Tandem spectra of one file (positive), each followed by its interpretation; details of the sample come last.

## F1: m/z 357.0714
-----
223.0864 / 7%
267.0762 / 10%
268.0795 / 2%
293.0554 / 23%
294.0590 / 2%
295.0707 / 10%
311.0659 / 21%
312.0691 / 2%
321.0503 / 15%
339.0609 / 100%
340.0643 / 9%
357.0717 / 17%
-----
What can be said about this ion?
Ion C17H13N2O7+, likely [M+H]+ of C17H12N2O7; structure open. RT 3.6 min.

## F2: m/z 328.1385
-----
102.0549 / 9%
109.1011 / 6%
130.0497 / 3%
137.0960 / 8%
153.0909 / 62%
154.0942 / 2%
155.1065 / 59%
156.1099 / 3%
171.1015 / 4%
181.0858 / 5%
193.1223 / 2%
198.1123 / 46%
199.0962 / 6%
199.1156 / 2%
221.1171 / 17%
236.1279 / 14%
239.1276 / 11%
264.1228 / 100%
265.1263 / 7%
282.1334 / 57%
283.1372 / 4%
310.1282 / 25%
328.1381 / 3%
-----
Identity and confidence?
Ion C15H22NO7+, likely [M+H]+ of C15H21NO7; structure open. Class: Carboxylic acids and derivatives. RT 3.4 min.
Structure candidates for C15H21NO7 [M+H]+, most likely first: CC12CCC(C(=O)NC(CCC(=O)O)C(=O)O)(OC1=O)C2(C)C (in silico) 0.12; other 0.88

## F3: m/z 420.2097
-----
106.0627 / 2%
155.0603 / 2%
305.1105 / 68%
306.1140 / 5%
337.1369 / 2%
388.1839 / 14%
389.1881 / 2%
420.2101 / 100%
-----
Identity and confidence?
No confident match or formula. RT 3.6 min.

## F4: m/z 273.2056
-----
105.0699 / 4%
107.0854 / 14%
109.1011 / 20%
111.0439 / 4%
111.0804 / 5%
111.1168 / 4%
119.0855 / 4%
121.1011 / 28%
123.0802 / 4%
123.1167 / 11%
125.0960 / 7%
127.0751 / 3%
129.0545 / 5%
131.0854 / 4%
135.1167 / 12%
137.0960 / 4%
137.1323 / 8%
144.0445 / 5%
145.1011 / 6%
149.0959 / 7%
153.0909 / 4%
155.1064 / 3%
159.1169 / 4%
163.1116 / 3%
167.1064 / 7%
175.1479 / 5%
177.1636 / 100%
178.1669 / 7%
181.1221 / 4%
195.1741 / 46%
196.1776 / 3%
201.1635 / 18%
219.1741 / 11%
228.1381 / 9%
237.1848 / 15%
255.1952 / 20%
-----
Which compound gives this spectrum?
Ion C15H29O4+, likely [M+H]+ of C15H28O4; structure open. RT 3.6 min.

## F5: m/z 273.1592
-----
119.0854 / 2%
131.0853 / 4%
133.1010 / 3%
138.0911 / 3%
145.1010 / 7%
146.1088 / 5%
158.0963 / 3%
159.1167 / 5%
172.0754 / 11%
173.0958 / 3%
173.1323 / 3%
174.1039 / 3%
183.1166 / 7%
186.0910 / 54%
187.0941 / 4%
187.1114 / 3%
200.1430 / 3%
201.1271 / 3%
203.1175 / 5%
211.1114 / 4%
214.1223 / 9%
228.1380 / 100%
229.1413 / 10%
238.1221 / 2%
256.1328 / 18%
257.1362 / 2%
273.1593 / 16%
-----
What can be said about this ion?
The ion is C16H21N2O2+. Class: Fatty Acyls. RT 4.2 min.

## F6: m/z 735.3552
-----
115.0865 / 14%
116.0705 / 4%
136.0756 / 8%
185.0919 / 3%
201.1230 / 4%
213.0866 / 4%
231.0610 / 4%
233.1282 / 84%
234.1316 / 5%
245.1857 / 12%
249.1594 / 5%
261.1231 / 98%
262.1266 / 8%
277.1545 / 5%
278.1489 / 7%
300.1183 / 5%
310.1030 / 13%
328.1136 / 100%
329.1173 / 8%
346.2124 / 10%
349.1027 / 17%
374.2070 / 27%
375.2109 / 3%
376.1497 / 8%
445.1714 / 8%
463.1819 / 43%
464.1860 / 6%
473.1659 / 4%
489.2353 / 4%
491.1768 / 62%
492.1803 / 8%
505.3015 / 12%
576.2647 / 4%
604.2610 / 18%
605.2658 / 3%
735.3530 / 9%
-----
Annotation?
Ion C34H51N6O12+, likely [M+H]+ of C34H50N6O12; structure open. Class: Polypeptides. RT 3.3 min.

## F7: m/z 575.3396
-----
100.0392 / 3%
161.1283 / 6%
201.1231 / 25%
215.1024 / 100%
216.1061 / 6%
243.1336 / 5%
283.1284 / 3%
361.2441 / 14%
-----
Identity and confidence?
Ion C25H47N6O9+, likely [M+H]+ of C25H46N6O9; structure open. RT 3.3 min.

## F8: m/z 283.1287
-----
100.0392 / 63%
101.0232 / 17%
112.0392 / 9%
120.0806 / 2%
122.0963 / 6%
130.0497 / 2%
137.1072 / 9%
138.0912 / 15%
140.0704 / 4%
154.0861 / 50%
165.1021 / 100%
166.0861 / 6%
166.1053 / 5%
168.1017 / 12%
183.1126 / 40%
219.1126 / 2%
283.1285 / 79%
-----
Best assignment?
The ion is C13H19N2O5+. RT 3.6 min.

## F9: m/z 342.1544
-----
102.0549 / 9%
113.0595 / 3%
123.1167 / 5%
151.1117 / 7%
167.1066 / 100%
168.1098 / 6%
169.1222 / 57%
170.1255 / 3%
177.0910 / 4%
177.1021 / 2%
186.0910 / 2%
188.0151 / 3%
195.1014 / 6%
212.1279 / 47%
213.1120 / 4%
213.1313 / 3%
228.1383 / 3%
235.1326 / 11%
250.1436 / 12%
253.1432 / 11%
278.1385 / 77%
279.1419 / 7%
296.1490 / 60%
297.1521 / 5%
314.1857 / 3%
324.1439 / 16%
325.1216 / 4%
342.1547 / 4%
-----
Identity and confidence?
Ion C16H24NO7+, likely [M+H]+ of C16H23NO7; structure open. Class: Carboxylic acids and derivatives. RT 3.9 min.

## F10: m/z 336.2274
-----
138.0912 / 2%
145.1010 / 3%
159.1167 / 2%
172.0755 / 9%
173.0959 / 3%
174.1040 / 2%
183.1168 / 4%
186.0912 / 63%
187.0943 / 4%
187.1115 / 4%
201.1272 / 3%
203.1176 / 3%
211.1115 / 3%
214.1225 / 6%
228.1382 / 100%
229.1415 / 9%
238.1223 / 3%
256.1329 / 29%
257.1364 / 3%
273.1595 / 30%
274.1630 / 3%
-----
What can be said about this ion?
Unassigned. RT 4.1 min.

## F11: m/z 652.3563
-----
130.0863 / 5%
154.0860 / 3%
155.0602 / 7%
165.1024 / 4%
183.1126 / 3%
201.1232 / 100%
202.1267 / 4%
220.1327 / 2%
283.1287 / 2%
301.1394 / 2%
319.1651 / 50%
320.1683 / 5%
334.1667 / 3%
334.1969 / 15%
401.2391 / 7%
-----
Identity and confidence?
C31H50N5O10+ fits the precursor and fragments; [M+H]+ of C31H49N5O10. Structure not assigned. RT 3.9 min.

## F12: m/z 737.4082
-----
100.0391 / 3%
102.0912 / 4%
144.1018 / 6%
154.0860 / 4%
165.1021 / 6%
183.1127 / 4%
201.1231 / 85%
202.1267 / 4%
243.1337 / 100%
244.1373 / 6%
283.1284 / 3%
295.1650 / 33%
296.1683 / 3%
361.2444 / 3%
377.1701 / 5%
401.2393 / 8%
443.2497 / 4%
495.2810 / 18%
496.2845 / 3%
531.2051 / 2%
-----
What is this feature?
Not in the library, but it fragments like deferoxamine (CC(=O)N(O)CCCCCNC(=O)CCC(=O)N(O)CCCCCNC(=O)CCC(=O)N(O)CCCCCN) offset by +176.0473 = +C10H8O3. Likely C35H56N6O11, observed as [M+H]+. Treat the relationship as a lead only. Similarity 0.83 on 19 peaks. RT 4.0 min.

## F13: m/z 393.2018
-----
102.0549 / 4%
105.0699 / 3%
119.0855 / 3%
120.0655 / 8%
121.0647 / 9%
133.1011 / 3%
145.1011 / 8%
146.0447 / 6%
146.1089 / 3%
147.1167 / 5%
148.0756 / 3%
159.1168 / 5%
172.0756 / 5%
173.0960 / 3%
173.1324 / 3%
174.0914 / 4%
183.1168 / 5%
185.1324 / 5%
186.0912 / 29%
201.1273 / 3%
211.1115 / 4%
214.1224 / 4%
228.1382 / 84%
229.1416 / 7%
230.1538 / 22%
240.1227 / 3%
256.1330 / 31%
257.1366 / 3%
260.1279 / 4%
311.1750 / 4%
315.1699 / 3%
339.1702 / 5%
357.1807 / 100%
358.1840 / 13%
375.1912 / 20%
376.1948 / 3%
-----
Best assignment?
Ion C20H29N2O6+, likely [M+H]+ of C20H28N2O6; structure open. RT 4.0 min.

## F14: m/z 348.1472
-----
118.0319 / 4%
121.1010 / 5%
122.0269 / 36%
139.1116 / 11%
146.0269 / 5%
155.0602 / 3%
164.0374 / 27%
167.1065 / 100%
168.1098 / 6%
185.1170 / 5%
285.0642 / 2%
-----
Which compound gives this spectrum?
Ion C15H26NO6S+, likely [M+H]+ of C15H25NO6S; structure open. Class: Carboxylic acids and derivatives. RT 3.7 min.

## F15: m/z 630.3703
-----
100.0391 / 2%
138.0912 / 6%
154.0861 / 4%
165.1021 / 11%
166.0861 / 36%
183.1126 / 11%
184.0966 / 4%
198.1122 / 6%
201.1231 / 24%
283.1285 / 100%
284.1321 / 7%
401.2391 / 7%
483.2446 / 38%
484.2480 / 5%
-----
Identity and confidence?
Level 4: C29H51N5O10 | [M+H]+. RT 3.6 min.

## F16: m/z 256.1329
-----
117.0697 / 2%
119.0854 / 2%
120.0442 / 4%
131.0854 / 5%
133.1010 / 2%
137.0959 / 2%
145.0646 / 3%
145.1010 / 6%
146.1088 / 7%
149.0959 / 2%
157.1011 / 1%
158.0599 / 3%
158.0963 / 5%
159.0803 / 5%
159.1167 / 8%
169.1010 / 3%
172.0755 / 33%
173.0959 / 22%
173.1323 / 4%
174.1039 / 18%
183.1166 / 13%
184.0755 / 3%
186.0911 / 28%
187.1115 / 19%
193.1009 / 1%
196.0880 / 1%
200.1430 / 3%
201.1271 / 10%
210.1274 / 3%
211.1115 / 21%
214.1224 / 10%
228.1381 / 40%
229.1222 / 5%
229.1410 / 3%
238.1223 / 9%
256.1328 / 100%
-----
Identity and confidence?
The ion is C16H18NO2+. RT 4.1 min.

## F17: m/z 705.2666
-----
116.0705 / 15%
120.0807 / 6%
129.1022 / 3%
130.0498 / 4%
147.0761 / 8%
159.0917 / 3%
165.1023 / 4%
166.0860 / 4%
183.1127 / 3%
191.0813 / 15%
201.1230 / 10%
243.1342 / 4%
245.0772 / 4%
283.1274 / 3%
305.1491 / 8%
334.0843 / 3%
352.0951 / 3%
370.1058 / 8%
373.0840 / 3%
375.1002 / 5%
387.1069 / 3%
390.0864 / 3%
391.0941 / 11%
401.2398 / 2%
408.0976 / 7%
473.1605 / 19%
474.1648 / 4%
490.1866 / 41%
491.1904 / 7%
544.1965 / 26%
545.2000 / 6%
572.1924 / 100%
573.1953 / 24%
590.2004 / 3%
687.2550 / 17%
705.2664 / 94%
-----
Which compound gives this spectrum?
Formula only (level 4): C34H41FN2O13, [M+H]+. RT 3.5 min.

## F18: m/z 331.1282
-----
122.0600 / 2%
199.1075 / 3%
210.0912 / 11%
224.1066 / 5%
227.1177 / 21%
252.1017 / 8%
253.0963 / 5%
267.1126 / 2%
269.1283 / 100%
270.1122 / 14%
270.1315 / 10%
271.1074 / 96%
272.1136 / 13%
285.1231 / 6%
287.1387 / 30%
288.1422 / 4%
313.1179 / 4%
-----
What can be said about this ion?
Ion C17H19N2O5+, likely [M+H]+ of C17H18N2O5; structure open. RT 3.7 min.

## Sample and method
Species: Streptomyces sp.
Instrument: Q Exactive
Medium: ISP-2 agar
Method: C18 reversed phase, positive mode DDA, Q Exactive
Material: culture extract
Time: 14 days
Extract: methanol
Study: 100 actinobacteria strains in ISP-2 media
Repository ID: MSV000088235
